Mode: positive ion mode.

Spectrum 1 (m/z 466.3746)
239.149:100 <C10H23O6+>|89.060:90|133.086:78|177.113:9|267.145:8 <C11H23O7+>|262.923:7|151.097:6 <C6H15O4+>|195.123:5 <C8H19O5+>|108.847:4
Ion C24H52NO7+, likely [M+NH4]+ of C24H48O7; structure open. Class: Carboxylic acids and derivatives. Estimated probability 0.94. Eluted at 7.1 min.

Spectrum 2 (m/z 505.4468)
97.101:100 <C7H13+>|93.055:98 <C3H9O3+>|75.044:90 <C3H7O2+>|83.086:68 <C6H11+>|111.117:57 <C8H15+>|85.101:27 <C6H13+>|95.086:26 <C7H11+>|81.070:23 <C6H9+>|125.133:21 <C9H17+>|109.101:19 <C8H13+>
Ion formula C29H61O6+; adduct and structure open. This ion alone may not settle the call. Estimated probability 0.96. Eluted at 7.2 min.

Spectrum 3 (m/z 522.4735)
97.101:100 <C7H13+>|93.055:95 <C3H9O3+>|75.044:79 <C3H7O2+>|83.086:59 <C6H11+>|111.117:56 <C8H15+>|85.101:25 <C6H13+>|505.447:25 <C29H61O6+>|125.133:22 <C9H17+>|95.086:22 <C7H11+>|81.070:16 <C6H9+>
Ion C29H64NO6+, likely [M+NH4]+ of C29H60O6; structure open. Estimated probability 0.99. Eluted at 7.2 min.

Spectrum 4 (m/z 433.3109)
119.086:100 <C9H11+>|131.086:80 <C10H11+>|145.101:80 <C11H13+>|93.070:79 <C7H9+>|107.086:74 <C8H11+>|121.101:72 <C9H13+>|95.086:69 <C7H11+>|105.070:66 <C8H9+>|133.101:66 <C10H13+>|157.101:65 <C12H13+>
Ion formula C30H41O2+; adduct and structure open. Estimated probability 0.99. Eluted at 7.3 min.

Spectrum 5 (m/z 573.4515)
573.452:100 <C36H61O5+ precursor>|555.442:92 <C36H59O4+>|537.432:49 <C36H57O3+>|501.409:42 <C36H53O+>|519.422:29 <C36H55O2+>|95.086:27 <C7H11+>|151.148:20 <C11H19+>|507.420:17 <C35H55O2+>|81.070:15 <C6H9+>|137.132:14 <C10H17+>
Ion formula C36H61O5+; adduct and structure open. Estimated probability 1.00. Eluted at 7.3 min.

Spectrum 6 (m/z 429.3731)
429.374:100 <C29H49O2+ precursor>|411.363:88 <C29H47O+>|393.351:53 <C29H45+>|95.086:28 <C7H11+>|81.070:22 <C6H9+>|109.101:22 <C8H13+>|159.117:17 <C12H15+>|107.086:15 <C8H11+>|147.117:15 <C11H15+>|161.133:15 <C12H17+>
Ion C29H49O2+, likely [M+H]+ of C29H48O2; structure open. Class: Steroids and steroid derivatives. Estimated probability 0.71. Eluted at 7.4 min.
Ranked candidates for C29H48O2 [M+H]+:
- 0.12 6alpha-hydroxystigmast-4-en-3-one, CCC(CCC(C)C1CCC2C3CC(O)C4=CC(=O)CCC4(C)C3CCC12C)C(C)C
- 0.08 CCC(CCC(C)C1CCC2C3C(=O)C=C4CC(O)CCC4(C)C3CCC12C)C(C)C
- 0.80 none of these

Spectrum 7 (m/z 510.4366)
89.060:100|133.086:61|283.175:52 <C12H27O7+>|177.112:23|85.101:11 <C6H13+>|493.410:7 <C27H57O7+>|195.123:5 <C8H19O5+>|239.149:3|91.905:3|87.044:2
Ion C27H60NO7+, likely [M+NH4]+ of C27H56O7; structure open. Class: Organooxygen compounds. Estimated probability 0.97. Eluted at 7.4 min.
Ranked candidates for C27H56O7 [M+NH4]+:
- 0.50 CCCCCCCCCCCCCCCOCCOCCOCCOCCOCCOCCO
- 0.50 none of these

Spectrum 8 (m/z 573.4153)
137.060:100 <C8H9O2+>|267.159:57 <C15H23O4+>|249.149:36 <C15H21O3+>|573.418:31 <C35H57O6+ precursor>|203.143:19 <C14H19O+>|107.086:16 <C8H11+>|95.086:14 <C7H11+>|111.044:14 <C6H7O2+>|185.133:11 <C14H17+>|81.070:11 <C6H9+>
Ion formula probably C35H57O6+. Estimated probability 0.87. Eluted at 7.5 min.

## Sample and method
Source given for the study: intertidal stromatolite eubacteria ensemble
MS platform: Q Exactive
Study design: Stromatolite samples from an intertidal pool were profiled by LC-MS/MS for natural products. Four subsamples (flags) were extracted, and one bulk extract was separated into C18 flash chromatography fractions.
Preparation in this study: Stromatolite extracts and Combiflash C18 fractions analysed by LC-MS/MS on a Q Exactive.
Setting: intertidal pool
Data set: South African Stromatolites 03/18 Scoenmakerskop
